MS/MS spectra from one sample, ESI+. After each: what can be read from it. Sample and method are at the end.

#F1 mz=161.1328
105.071 9 C8H9+
119.086 100 C9H11+
133.066 7
133.102 10 C10H13+
161.133 15 C12H17+ precursor
Annotation: Ion formula C12H17+; adduct and structure open. (p = 1.00). RT = 723 s

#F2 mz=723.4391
87.045 20 C4H7O2+
89.060 100 C4H9O2+
133.086 35 C6H13O3+
301.120 5
Annotation: [M+H]+ of C32H66O17: HO-PEG16-OH, OCCOCCOCCOCCOCCOCCOCCOCCOCCOCCOCCOCCOCCOCCOCCOCCO, or an isomer much like it. (p = 0.94). RT = 724 s.
Possible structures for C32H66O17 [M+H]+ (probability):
- HO-PEG16-OH, OCCOCCOCCOCCOCCOCCOCCOCCOCCOCCOCCOCCOCCOCCOCCOCCO 0.47
- none of these 0.53

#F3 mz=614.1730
119.050 5 C8H7O+
147.045 8 C9H7O2+
175.040 47 C10H7O3+
181.050 13 C9H9O4+
207.066 100 C11H11O4+
Annotation: Ion formula C26H32NO16+; adduct and structure open. (p = 0.94). RT = 726 s

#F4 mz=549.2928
70.066 7 C4H8N+
86.097 19 C5H12N+
100.076 14 C5H10NO+
116.071 73 C5H10NO2+
120.081 37 C8H10N+
144.102 7 C7H14NO2+
145.029 8 C9H5O2+
146.082 100 C6H12NO3+
177.055 25 C10H9O3+
181.050 16 C9H9O4+
235.109 7 C12H15N2O3+
241.155 4 C12H21N2O3+
259.166 94 C12H23N2O4+
263.140 39 C14H19N2O3+
287.161 25 C13H23N2O5+
Annotation: Ion formula C27H41N4O8+; adduct and structure open. (p = 0.98). RT = 726 s

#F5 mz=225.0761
67.055 10 C5H7+
85.066 16 C5H9O+
95.086 100 C7H11+
105.071 8 C8H9+
107.086 17 C8H11+
113.060 13 C6H9O2+
119.050 9 C8H7O+
119.086 25 C9H11+
121.102 13
123.081 51 C8H11O+
123.117 11
135.117 21
137.097 13 C9H13O+
147.045 13 C9H7O2+
147.081 10 C10H11O+
147.117 10
149.097 30
161.097 17
161.133 16
165.092 9
165.128 11
175.040 54 C10H7O3+
179.107 16
189.092 11
189.128 14
207.066 74 C11H11O4+
207.099 10
207.139 14
Annotation: Ion formula C11H13O5+; adduct and structure open. (p = 1.00). RT = 726 s

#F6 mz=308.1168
83.086 7 C6H11+
126.092 4 C7H12NO+
136.076 6 C8H10NO+
138.092 32 C8H12NO+
139.095 10
152.071 18 C8H10NO2+
153.075 5
159.084 15 C8H15OS+
162.023 14 C5H8NO3S+
164.071 100 C9H10NO2+
165.075 40
170.082 4 C8H12NO3+
174.040 14 C6H8NO5+
182.082 26 C9H12NO3+
183.085 11
190.018 6 C6H8NO4S+
208.028 5 C6H10NO5S+
Annotation: C12H22NO6S+ fits the precursor and fragments; [M+H]+ of C12H21NO6S. Structure not assigned. RT = 735 s

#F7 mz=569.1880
107.050 100 C7H7O+
145.029 17 C9H5O2+
146.032 8
177.055 40 C10H9O3+
178.059 23
181.050 9 C9H9O4+
205.050 9 C11H9O4+
207.066 8 C11H11O4+
217.050 9 C12H9O4+
235.061 9 C12H11O5+
247.061 15 C13H11O5+
259.061 13 C14H11O5+
271.061 13 C15H11O5+
277.072 11 C14H13O6+
289.072 14 C15H13O6+
301.072 20 C16H13O6+
313.072 16 C17H13O6+
331.082 11 C17H15O7+
353.103 37
365.103 16
377.103 14
383.114 26
395.114 21
401.126 14 C21H21O8+
407.114 18 C23H19O7+
419.114 35 C24H19O7+
431.115 8
449.125 19 C25H21O8+
Annotation: Likely formula C26H32O14 ([M+H]+, ion C26H33O14+). (p = 0.96). RT = 737 s

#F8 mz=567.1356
145.029 34 C9H5O2+
147.045 4 C9H7O2+
175.040 22 C10H7O3+
177.055 100 C10H9O3+
181.050 16 C9H9O4+
207.066 30 C11H11O4+
Annotation: Tentative composition C25H27O15+. (p = 0.66). RT = 739 s.
Possible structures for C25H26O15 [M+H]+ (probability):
- COc1cc(C=CC(=O)OC(C(=O)O)C(O)C(O)C(OC(=O)c2cc(OC)c(O)c(OC)c2)C(=O)O)ccc1O (in silico) 0.13
- none of these 0.87

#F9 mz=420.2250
70.066 6 C4H8N+
84.082 3 C5H10N+
85.077 5 C4H9N2+
86.097 5 C5H12N+
107.050 19 C7H7O+
116.071 5 C5H10NO2+
120.081 4 C8H10N+
130.099 4 C5H12N3O+
180.103 4 C10H14NO2+
195.066 4 C10H11O4+
288.123 4
289.131 6 C14H17N4O3+
295.163 3
297.161 4 C18H21N2O2+
306.157 25 C14H20N5O3+
315.171 4
339.183 23 C19H23N4O2+
343.167 6 C19H23N2O4+
357.193 42 C19H25N4O3+
361.177 48 C19H25N2O5+
378.204 36 C19H28N3O5+
403.199 78 C20H27N4O5+
420.226 100 C20H30N5O5+ precursor
Annotation: Ion formula C20H30N5O5+; adduct and structure open. (p = 0.91). RT = 739 s

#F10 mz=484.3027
95.061 2 C5H7N2+
110.072 17 C5H8N3+
112.088 3 C5H10N3+
156.077 33 C6H10N3O2+
193.123 2 C12H17O2+
211.134 2 C12H19O3+
420.287 4 C23H38N3O4+
438.298 19 C23H40N3O5+
440.314 3 C23H42N3O5+
466.293 10 C24H40N3O6+
484.303 100 C24H42N3O7+ precursor
Annotation: Best formula C24H41N3O7 as [M+H]+; not identified further. RT = 740 s

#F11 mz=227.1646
81.071 32 C6H9+
85.066 36 C5H9O+
93.071 41 C7H9+
95.050 75 C6H7O+
95.086 34 C7H11+
97.066 64 C6H9O+
99.081 37 C6H11O+
105.071 32 C8H9+
107.086 59 C8H11+
109.066 89 C7H9O+
109.102 36 C8H13+
111.045 42
121.102 99 C9H13+
123.081 33 C8H11O+
123.117 43 C9H15+
131.086 39
133.102 100 C10H13+
139.112 41
145.102 33 C11H13+
147.117 65 C11H15+
149.097 66 C10H13O+
153.092 97 C9H13O2+
163.112 30 C11H15O+
167.107 92 C10H15O2+
173.133 56
191.108 43
191.144 42 C13H19O+
227.164 30 C13H23O3+ precursor
Annotation: Level 3: related to the [M+H]+ ion of Walleminone, C=C1CC(O)C(O)C(C)C(=O)CC2C1CC2(C)C, with -C2H2 (-26.0157 Da). Formula C13H22O3, [M+H]+. Treat the relationship as a lead only. RT = 743 s

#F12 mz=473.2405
70.066 100 C4H8N+
86.097 31 C5H12N+
114.056 6 C5H8NO2+
116.071 8 C5H10NO2+
138.055 6 C7H8NO2+
181.050 8 C9H9O4+
183.114 28 C9H15N2O2+
205.119 7 C8H17N2O4+
211.109 63 C10H15N2O3+
212.093 17 C10H14NO4+
217.135 7 C13H17N2O+
223.145 5 C12H19N2O2+
251.141 6 C13H19N2O3+
313.156 17 C18H21N2O3+
341.151 4 C19H21N2O4+
Annotation: Likely formula C24H32N4O6 ([M+H]+, ion C24H33N4O6+). (p = 0.91). RT = 746 s

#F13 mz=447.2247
86.097 100 C5H12N+
159.092 4 C10H11N2+
188.071 37 C11H10NO2+
205.098 30 C11H13N2O2+
226.123 4
243.134 9 C11H19N2O4+
Annotation: [M+H]+ of C22H30N4O6. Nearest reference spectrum Neogen, CCC(C)C(N)C(=O)NC(CCC(=O)O)C(=O)NC(Cc1c[nH]c2ccccc12)C(=O)O; the fit is partial, so an isomer is as likely. RT = 747 s

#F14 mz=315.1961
81.071 8 C6H9+
93.071 6 C7H9+
95.086 9 C7H11+
105.071 5 C8H9+
107.086 6 C8H11+
109.102 6 C8H13+
116.071 11
119.086 7 C9H11+
124.076 12
133.102 6 C10H13+
137.097 6 C9H13O+
155.086 7 C12H11+
156.103 7
159.118 8 C12H15+
171.117 5 C13H15+
185.133 6 C14H17+
190.051 12
195.118 6 C15H15+
209.134 9 C16H17+
211.149 16 C16H19+
223.149 7 C17H19+
241.196 33 C18H25+
251.180 47 C19H23+
269.157 6
269.191 100 C19H25O+
287.201 6 C19H27O2+
297.186 22 C20H25O2+
315.197 17 C20H27O3+ precursor
Annotation: Ion formula C20H27O3+; adduct and structure open. (p = 1.00). RT = 749 s

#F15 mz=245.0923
70.066 6 C4H8N+
93.071 6 C7H9+
95.086 7
97.066 6 C6H9O+
105.071 5 C8H9+
115.040 8 C5H7O3+
120.082 6 C8H10N+
121.102 8
132.081 14 C9H10N+
135.045 17 C8H7O2+
149.024 5 C8H5O3+
155.086 6 C12H11+
159.092 100 C10H11N2+
160.076 5 C10H10NO+
163.112 7
167.107 6
170.061 5 C11H8NO+
183.118 7
184.076 21 C12H10NO+
185.072 40 C11H9N2O+
185.097 13
191.108 8
199.113 5
200.071 11 C12H10NO2+
201.104 15 C12H13N2O+
227.083 45 C13H11N2O2+
227.108 6
245.093 11 C13H13N2O3+ precursor
Annotation: Ion formula C13H13N2O3+; adduct and structure open. (p = 1.00). RT = 754 s

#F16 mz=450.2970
81.071 2 C6H9+
83.061 2 C4H7N2+
89.061 3
95.061 4 C5H7N2+
110.072 25 C5H8N3+
112.088 5 C5H10N3+
148.113 3 C10H14N+
156.077 25 C6H10N3O2+
224.038 13
326.131 3
404.292 37 C23H38N3O3+
405.279 2 C23H37N2O4+
406.308 6 C23H40N3O3+
432.290 2 C24H38N3O4+
450.298 100 C24H40N3O5+ precursor
Annotation: Tentative composition C24H40N3O5+. This ion alone may not settle the call. (p = 0.53). RT = 758 s

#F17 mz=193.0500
59.050 6
91.055 22 C7H7+
93.071 5 C7H9+
105.071 13 C8H9+
107.086 6
119.050 15 C8H7O+
119.086 11
121.065 6 C8H9O+
123.045 6 C7H7O2+
133.029 21 C8H5O2+
133.065 7
133.102 54
135.081 5
146.061 12
147.045 22 C9H7O2+
147.063 6
147.081 16
147.117 25
148.112 11
151.039 94 C8H7O3+
151.075 6
151.112 7
161.024 100 C9H5O3+
161.060 6
165.055 6 C9H9O3+
175.076 14
175.112 16
193.050 66 C10H9O4+ precursor
Annotation: Ion formula C10H9O4+; adduct and structure open. (p = 1.00). RT = 759 s.
Possible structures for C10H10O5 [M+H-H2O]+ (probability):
- Hydroxyferulic acid, COc1cc(C=CC(=O)O)cc(O)c1O 0.26
- none of these 0.74

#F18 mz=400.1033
70.066 16 C4H8N+
72.082 11 C4H10N+
86.097 11
116.071 9 C5H10NO2+
119.086 15 C9H11+
264.103 17 C17H14NO2+
271.170 17
281.070 12 C16H11NO4+•
282.077 12 C16H12NO4+
289.181 21
290.082 14 C18H12NO3+
290.184 9
292.098 28 C18H14NO3+
308.093 24 C18H14NO4+
310.108 27 C18H16NO4+
317.176 38
318.179 23
320.093 23 C19H14NO4+
327.075 18 C17H13NO6+•
336.088 25 C19H14NO5+
338.103 100 C19H16NO5+
340.083 11 C18H14NO6+
345.171 15
354.098 68 C19H16NO6+
363.182 10
364.083 14 C20H14NO6+
381.313 10
400.104 90 C20H18NO8+ precursor
Annotation: Likely formula C20H17NO8 ([M+H]+, ion C20H18NO8+). (p = 0.90). RT = 762 s

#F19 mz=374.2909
62.061 4 C2H8NO+
70.066 6 C4H8N+
86.097 19 C5H12N+
88.077 100 C4H10NO+
170.061 8
260.187 13 C13H26NO4+
Annotation: Likely formula C20H39NO5 ([M+H]+, ion C20H40NO5+). (p = 0.81). RT = 764 s

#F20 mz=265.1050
81.071 27 C6H9+
93.071 19 C7H9+
95.050 17 C6H7O+
95.086 30 C7H11+
97.102 19 C7H13+
105.071 20 C8H9+
107.086 21 C8H11+
109.066 18 C7H9O+
109.102 20 C8H13+
111.045 16 C6H7O2+
119.086 18 C9H11+
121.102 17 C9H13+
122.072 20
123.081 29 C8H11O+
133.102 17 C10H13+
135.081 26 C9H11O+
145.102 18 C11H13+
159.045 24 C10H7O2+
159.117 29
173.133 16
175.076 51 C11H11O2+
187.113 17
191.071 29 C11H11O3+
201.128 26
219.066 33
229.124 18
247.133 24
265.107 100 C12H18NaO5+ precursor
Annotation: Ion formula C12H18NaO5+; adduct and structure open. This ion alone may not settle the call. (p = 0.96). RT = 765 s

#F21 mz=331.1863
81.071 10 C6H9+
84.045 16 C4H6NO+
86.061 9 C4H8NO+
86.097 81 C5H12N+
93.071 8 C7H9+
95.086 9 C7H11+
103.055 9 C8H7+
109.102 8 C8H13+
111.081 12 C7H11O+
114.128 11 C7H16N+
121.102 9 C9H13+
130.050 100 C5H8NO3+
131.050 10 C9H7O+
132.053 9
132.103 50 C6H14NO2+
137.060 10 C8H9O2+
139.076 11 C8H11O2+
152.107 10 C9H14NO+
181.050 8 C9H9O4+
198.113 49 C10H16NO3+
243.135 10 C11H19N2O4+
244.119 8 C11H18NO5+
261.146 17 C11H21N2O5+
271.073 12
285.089 12
285.128 9
295.073 9
313.083 34
Annotation: Likely formula C15H26N2O6 ([M+H]+, ion C15H27N2O6+). Likely class: Carboxylic acids and derivatives. (p = 0.91). RT = 767 s

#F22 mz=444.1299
70.066 15 C4H8N+
102.056 31 C4H8NO2+
116.071 14 C5H10NO2+
151.040 12 C8H7O3+
206.119 13 C12H16NO2+
262.087 13 C17H12NO2+
264.103 27 C17H14NO2+
281.071 16 C16H11NO4+•
282.077 13 C16H12NO4+
282.113 13 C17H16NO3+
290.083 39 C18H12NO3+
292.098 44 C18H14NO3+
294.077 20 C17H12NO4+
296.093 13 C17H14NO4+
308.093 55 C18H14NO4+
310.109 35 C18H16NO4+
318.077 16 C19H12NO4+
320.093 30 C19H14NO4+
322.072 14 C18H12NO5+
326.104 23 C18H16NO5+
327.076 26 C17H13NO6+•
336.088 62 C19H14NO5+
338.104 100 C19H16NO5+
340.083 13 C18H14NO6+
354.098 91 C19H16NO6+
364.083 28 C20H14NO6+
400.104 77 C20H18NO8+
444.131 51 C22H22NO9+ precursor
Annotation: Ion formula C22H22NO9+; adduct and structure open. (p = 0.99). RT = 770 s

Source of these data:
Sample origin: Mus musculus
MS platform: Q-Exactive
Study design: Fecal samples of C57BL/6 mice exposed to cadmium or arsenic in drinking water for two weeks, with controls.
This injection: method: nanoLC Q-Exactive positive DDA; strain: C57BL/6; material: feces; medium: drinking water; time: 2 weeks exposure
Study: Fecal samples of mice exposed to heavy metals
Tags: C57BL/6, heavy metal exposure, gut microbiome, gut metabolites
